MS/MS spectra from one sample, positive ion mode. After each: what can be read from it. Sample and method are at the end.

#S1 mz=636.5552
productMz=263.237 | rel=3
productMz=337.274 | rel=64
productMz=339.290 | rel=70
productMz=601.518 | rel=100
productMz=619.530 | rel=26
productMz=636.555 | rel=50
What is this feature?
Main product ions: 619.530 C39H71O5+, 601.518 C39H69O4+, 339.290 C21H39O3+, 337.274 C21H37O3+. Lipid: DG 18:1_18:2 (C39H70O5, [M+NH4]+). Chain lengths come from the fragments; sn-positions and double-bond positions are open. Eluted at 7.6 min.

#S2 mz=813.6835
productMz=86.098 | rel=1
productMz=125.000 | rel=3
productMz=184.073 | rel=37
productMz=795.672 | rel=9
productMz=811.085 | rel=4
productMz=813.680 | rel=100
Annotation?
SM 42:2;O2, C47H93N2O6P, [M+H]+; sphingomyelin by its class-specific fragments. Eluted at 7.6 min.

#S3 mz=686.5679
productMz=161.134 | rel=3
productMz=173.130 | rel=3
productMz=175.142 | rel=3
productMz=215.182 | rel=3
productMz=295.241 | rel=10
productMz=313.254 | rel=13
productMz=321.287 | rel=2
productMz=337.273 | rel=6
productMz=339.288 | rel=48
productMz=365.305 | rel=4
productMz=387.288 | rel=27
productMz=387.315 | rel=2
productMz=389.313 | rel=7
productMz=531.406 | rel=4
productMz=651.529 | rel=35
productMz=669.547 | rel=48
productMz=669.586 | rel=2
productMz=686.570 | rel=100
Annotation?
Head-group and chain ions give diacylglycerol: DG 18:1_22:5, C43H72O5, [M+NH4]+. Eluted at 7.6 min.

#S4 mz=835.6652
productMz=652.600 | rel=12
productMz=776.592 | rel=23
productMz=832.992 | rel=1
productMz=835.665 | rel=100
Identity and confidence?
Lipid SM 42:2;O2 (C47H93N2O6P, [M+Na]+); chains and positions are not fixed. Eluted at 7.7 min.

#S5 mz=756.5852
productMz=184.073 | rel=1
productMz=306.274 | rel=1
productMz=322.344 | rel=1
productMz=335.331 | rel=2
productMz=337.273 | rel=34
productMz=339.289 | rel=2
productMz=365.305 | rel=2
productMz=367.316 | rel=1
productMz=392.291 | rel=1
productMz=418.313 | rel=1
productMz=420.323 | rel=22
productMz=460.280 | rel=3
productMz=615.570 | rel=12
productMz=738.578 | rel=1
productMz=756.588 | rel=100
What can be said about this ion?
C43H83NO7P+; most likely C43H82NO7P as [M+H]+. No structure assigned. Eluted at 7.8 min.

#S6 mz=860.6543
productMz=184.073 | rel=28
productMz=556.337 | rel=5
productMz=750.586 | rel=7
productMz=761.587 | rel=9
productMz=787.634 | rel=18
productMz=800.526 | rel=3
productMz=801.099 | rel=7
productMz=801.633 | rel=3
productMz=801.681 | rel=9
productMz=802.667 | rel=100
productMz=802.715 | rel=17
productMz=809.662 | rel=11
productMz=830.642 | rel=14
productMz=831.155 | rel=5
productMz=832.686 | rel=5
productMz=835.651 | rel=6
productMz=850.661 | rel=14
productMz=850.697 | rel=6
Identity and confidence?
Unassigned. Eluted at 7.8 min.

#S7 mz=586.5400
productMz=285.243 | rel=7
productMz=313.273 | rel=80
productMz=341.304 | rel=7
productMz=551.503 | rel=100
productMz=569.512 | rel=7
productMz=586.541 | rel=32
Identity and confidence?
DG 16:0_16:0, C35H68O5, [M+NH4]+; diacylglycerol by its class-specific fragments. Eluted at 7.9 min.

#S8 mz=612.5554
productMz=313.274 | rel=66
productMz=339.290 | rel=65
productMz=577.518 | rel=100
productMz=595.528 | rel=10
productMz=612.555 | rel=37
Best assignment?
Fragments: 577.518 C37H69O4+, 339.290 C21H39O3+, 313.274 C19H37O3+. Head-group and chain ions give diacylglycerol: DG 16:0_18:1, C37H70O5, [M+NH4]+. Eluted at 7.9 min.

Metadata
Organism or sample type: Homo sapiens
Study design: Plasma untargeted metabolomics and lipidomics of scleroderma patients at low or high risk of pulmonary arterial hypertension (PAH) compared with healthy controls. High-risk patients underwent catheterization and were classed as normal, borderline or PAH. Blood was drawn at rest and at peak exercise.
Sample: clinical group: scleroderma, low risk of PAH; material: plasma; method: reversed-phase LC-MS, positive mode, QTOF; treatment: peak exercise
Project: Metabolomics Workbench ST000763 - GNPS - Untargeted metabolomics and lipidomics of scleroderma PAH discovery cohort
